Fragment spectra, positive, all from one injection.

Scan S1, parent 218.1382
218.135 13
202.108 11 C9H16NO4+ loss of CH4
190.919 9
188.920 7
159.069 7
142.080 11
140.978 7
136.906 7
130.088 7
130.058 9
124.074 12
105.001 6
98.023 6
96.084 7
95.048 6
88.948 8
86.037 9
85.028 100 C4H5O2+ loss of C6H15NO2
Interpretation: Composition C10H20NO4+; not identified further. (p = 0.98). Retention time: 47 s.

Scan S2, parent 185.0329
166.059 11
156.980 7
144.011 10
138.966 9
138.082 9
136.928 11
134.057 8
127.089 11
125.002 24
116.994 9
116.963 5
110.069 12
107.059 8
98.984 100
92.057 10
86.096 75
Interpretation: Unassigned. Retention time: 28 s.

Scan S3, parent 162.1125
162.113 100 C7H16NO3+ precursor
103.095 1
103.038 47 C4H7O3+ loss of C3H9N
102.091 38 C5H12NO+ loss of C2H4O2
85.028 47 C4H5O2+ loss of C3H11NO
84.045 3
Interpretation: Composition C7H16NO3+; not identified further. (p = 1.00). Retention time: 26 s.

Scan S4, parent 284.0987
190.961 3
188.927 3
153.041 21 C5H5N4O2+ loss of C5H9NO3
152.057 100 C5H6N5O+ loss of C5H8O4
137.044 7 C4H9O5+ loss of C6H5N5
135.029 26
134.047 4
130.052 5
110.036 9
84.045 7 C4H6NO+
Interpretation: Likely formula C10H13N5O5 ([M+H]+, ion C10H14N5O5+). (p = 0.96). Retention time: 34 s.
Chance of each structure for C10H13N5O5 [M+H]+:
  Guanosine, Nc1nc2c(ncn2C2OC(CO)C(O)C2O)c(=O)[nH]1, p=41%
  something else, p=59%

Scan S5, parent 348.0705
214.033 4
174.988 4
164.997 5
137.045 69
136.062 100 C5H6N5+
129.060 4
126.090 4
126.022 14
123.056 6
122.074 4
120.012 4
119.033 18 C4H7O4+
108.012 6
98.985 9
97.028 24 C5H5O2+
94.042 4
90.056 9
82.976 4
Interpretation: Level 3: C10H14N5O7P | [M+H]+ | adenosine 5'-monophosphate or isomer | Nc1ncnc2c1ncn2C1OC(COP(=O)(O)O)C(O)C1O. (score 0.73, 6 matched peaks). Retention time: 35 s.

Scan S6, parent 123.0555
123.056 100 C6H7N2O+ precursor
106.027 3
96.045 11 C5H6NO+ loss of HCN
80.050 63 C5H6N+ loss of HNCO
78.034 8 C5H4N+ loss of CH3NO
Interpretation: Composition C6H7N2O+; not identified further. (p = 1.00). Retention time: 25 s.

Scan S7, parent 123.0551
123.055 100 C6H7N2O+ precursor
106.028 3
96.044 20 C5H6NO+ loss of HCN
80.050 84 C5H6N+ loss of HNCO
78.033 14 C5H4N+ loss of CH3NO
Interpretation: Best structure, with high confidence: Nicotinamide, NC(=O)c1cccnc1 (C6H6N2O, [M+H]+). (p = 0.91). Retention time: 91 s.
Chance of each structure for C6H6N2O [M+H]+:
  Nicotinamide, NC(=O)c1cccnc1, p=91%
  something else, p=9%

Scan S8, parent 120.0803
120.081 50 C8H10N+ precursor
118.064 11
105.044 17
103.054 100 C8H7+ loss of NH3
92.024 8
91.049 7
90.945 4
80.944 8
80.050 14 C5H6N+ loss of C3H4
77.038 16 C6H5+ loss of C2H5N
Interpretation: Composition C8H10N+; not identified further. (p = 1.00). Retention time: 67 s.

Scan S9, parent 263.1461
144.102 3
133.081 5
132.077 100 C4H10N3O2+ loss of C4H9N3O2
114.065 3
90.055 52 C3H8NO2+ loss of C5H11N5O2
87.055 5 C3H7N2O+ loss of C5H12N4O3
85.028 19 C4H5O2+ loss of C4H14N6O2
Interpretation: Composition C8H19N6O4+; not identified further. (p = 1.00). Retention time: 22 s.

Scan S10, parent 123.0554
123.055 100 C6H7N2O+ precursor
96.044 22 C5H6NO+ loss of HCN
81.051 3
80.049 82 C5H6N+ loss of HNCO
78.034 15 C5H4N+ loss of CH3NO
Interpretation: Composition C6H7N2O+; not identified further. Likely class: Pyridines and derivatives. (p = 1.00). Retention time: 54 s.

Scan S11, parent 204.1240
204.124 20 C9H18NO4+ precursor
112.112 6 C7H14N+ loss of C2H4O4
86.033 3
85.029 100 C4H5O2+ loss of C5H13NO2
84.081 13 C5H10N+ loss of C4H8O4
Interpretation: Composition C9H18NO4+; not identified further. (p = 1.00). Retention time: 21 s.

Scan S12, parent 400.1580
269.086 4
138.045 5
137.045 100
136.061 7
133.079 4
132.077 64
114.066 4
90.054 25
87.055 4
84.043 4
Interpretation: No confident match or formula. Retention time: 40 s.

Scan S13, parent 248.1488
248.151 18 C11H22NO5+ precursor
189.076 7 C8H13O5+ loss of C3H9N
144.103 6
132.077 6
123.056 17
118.086 37 C5H12NO2+ loss of C6H10O3
90.055 6 C3H8NO2+ loss of C8H14O3
86.033 4
85.029 100 C4H5O2+ loss of C7H17NO3
84.081 4
Interpretation: Fragments are those of a acylcarnitine. Mass fits CAR 4:0;O, C11H21NO5, as [M+H]+. Retention time: 24 s.

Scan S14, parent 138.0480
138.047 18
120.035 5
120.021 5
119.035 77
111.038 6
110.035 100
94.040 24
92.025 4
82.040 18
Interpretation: No annotation. Retention time: 36 s.

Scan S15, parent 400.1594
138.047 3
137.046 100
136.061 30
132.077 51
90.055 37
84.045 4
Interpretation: No confident match or formula. Retention time: 33 s.

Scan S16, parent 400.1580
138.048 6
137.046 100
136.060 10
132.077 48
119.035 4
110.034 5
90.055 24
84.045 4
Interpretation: No confident match or formula. Retention time: 37 s.

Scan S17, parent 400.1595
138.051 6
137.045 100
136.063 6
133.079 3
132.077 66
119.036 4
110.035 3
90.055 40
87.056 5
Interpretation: Not annotated. Retention time: 39 s.

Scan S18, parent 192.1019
192.102 100 C11H14NO2+ precursor
181.073 5
174.091 4 C11H12NO+ loss of H2O
151.093 3
150.091 35 C9H12NO+ loss of C2H2O
149.084 18 C9H11NO+•
148.077 2
135.044 2 C8H7O2+ loss of C3H7N
134.060 21 C8H8NO+ loss of C3H6O
132.076 3
130.064 3 C9H8N+ loss of C2H6O2
127.030 2
122.059 3 C7H8NO+ loss of C4H6O
108.080 22 C7H10N+ loss of C4H4O2
107.072 10
106.064 6 C7H8N+ loss of C4H6O2
81.033 3 C5H5O+ loss of C6H9NO
79.054 4 C6H7+ loss of C5H7NO2
Interpretation: Composition C11H14NO2+; not identified further. (p = 1.00). Retention time: 148 s.

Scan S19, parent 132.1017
120.981 5
114.066 18
105.002 11
102.939 9
101.995 12
97.003 19
91.059 18
90.948 22
90.054 56 C3H8NO2+ loss of C3H6
87.052 17
86.096 100 C5H12N+ loss of CH2O2
85.031 13
82.980 16
Interpretation: Likely formula C6H13NO2 ([M+H]+, ion C6H14NO2+). (p = 0.92). Retention time: 84 s.
Chance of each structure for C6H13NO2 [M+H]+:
  Leucine, CC(C)CC(N)C(=O)O, p=4%
  2-(propan-2-ylamino)propanoic acid, CC(C)NC(C)C(=O)O, p=3%
  Isoleucine, CCC(C)C(N)C(=O)O, p=3%
  something else, p=90%

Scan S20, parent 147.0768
130.050 23 C5H8NO3+ loss of NH3
102.057 4
87.046 5
85.028 4 C4H5O2+ loss of CH6N2O
84.081 12
84.045 100 C4H6NO+ loss of CH5NO2
Interpretation: Glutamine, C5H10N2O3, [M+H]+, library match (level 2). SMILES N=C(O)CCC(N)C(=O)O. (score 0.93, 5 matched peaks). Retention time: 25 s.

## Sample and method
Organism: Mus musculus
Acquired on: maXis
Preparation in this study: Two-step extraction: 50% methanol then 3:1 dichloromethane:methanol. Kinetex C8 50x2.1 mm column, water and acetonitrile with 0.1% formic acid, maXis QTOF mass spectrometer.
Health: uninfected control
Material: heart tissue
Title: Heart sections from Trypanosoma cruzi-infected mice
